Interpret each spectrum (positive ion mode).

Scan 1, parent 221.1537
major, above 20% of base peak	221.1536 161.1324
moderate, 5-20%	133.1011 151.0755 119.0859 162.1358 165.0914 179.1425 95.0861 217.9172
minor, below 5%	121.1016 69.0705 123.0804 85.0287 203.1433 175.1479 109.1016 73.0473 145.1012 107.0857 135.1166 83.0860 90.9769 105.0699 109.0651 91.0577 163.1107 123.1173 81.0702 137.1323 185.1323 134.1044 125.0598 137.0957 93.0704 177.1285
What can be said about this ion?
The ion is C14H21O2+. (p = 1.00). Retention time: 9.1 min.
Annotated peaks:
  m/z 69.0705 C5H9+
  m/z 81.0702 C6H9+
  m/z 83.0860 C6H11+
  m/z 85.0287 C4H5O2+
  m/z 95.0861 C7H11+
  m/z 105.0699 C8H9+
  m/z 107.0857 C8H11+
  m/z 109.0651 C7H9O+
  m/z 109.1016 C8H13+
  m/z 119.0859 C9H11+
  m/z 121.1016 C9H13+
  m/z 123.0804 C8H11O+ loss of C6H10O
  m/z 123.1173 C9H15+ loss of C5H6O2
  m/z 133.1011 C10H13+ loss of C4H8O2
  m/z 135.1166 C10H15+ loss of C4H6O2
  m/z 137.1323 C10H17+ loss of C4H4O2
  m/z 145.1012 C11H13+ loss of C3H8O2
  m/z 151.0755 C9H11O2+ loss of C5H10
  m/z 161.1324 C12H17+ loss of C2H4O2
  m/z 165.0914 C10H13O2+ loss of C4H8
  m/z 175.1479 C13H19+ loss of CH2O2
  m/z 179.1425 C12H19O+ loss of C2H2O
  m/z 185.1323 C14H17+ loss of 2 H2O
  m/z 203.1433 C14H19O+ loss of H2O
  m/z 221.1536 C14H21O2+ (precursor)

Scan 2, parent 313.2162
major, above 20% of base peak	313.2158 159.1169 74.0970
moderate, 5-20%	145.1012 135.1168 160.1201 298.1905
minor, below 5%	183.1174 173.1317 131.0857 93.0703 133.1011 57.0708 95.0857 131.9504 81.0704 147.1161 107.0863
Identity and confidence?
The ion is C21H29O2+. (p = 1.00). Retention time: 9.1 min.
Annotated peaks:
  m/z 57.0708 C4H9+
  m/z 81.0704 C6H9+
  m/z 93.0703 C7H9+
  m/z 95.0857 C7H11+
  m/z 131.0857 C10H11+
  m/z 133.1011 C10H13+
  m/z 135.1168 C10H15+
  m/z 145.1012 C11H13+
  m/z 147.1161 C11H15+
  m/z 159.1169 C12H15+
  m/z 183.1174 C14H15+
  m/z 313.2158 C21H29O2+ (precursor)

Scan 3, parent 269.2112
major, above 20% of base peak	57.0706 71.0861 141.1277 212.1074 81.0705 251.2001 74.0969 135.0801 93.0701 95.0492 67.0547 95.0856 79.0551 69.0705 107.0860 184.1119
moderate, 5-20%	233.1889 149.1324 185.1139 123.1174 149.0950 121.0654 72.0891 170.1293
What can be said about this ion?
The ion is C16H29O3+. (p = 0.94). Retention time: 9.0 min.
Annotated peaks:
  m/z 57.0706 C4H9+
  m/z 67.0547 C5H7+
  m/z 69.0705 C5H9+
  m/z 71.0861 C5H11+
  m/z 79.0551 C6H7+
  m/z 81.0705 C6H9+
  m/z 93.0701 C7H9+
  m/z 95.0492 C6H7O+
  m/z 95.0856 C7H11+
  m/z 107.0860 C8H11+
  m/z 121.0654 C8H9O+
  m/z 123.1174 C9H15+
  m/z 135.0801 C9H11O+
  m/z 141.1277 C9H17O+
  m/z 149.1324 C11H17+
  m/z 251.2001 C16H27O2+ loss of H2O

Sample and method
Mass spectrometer: Q Exactive HF
Preparation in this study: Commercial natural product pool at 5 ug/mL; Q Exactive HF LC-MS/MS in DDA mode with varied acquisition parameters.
Material: commercial natural products pool
Dose: 5 ug/mL
Method: DDA, isolation window setting 3
Data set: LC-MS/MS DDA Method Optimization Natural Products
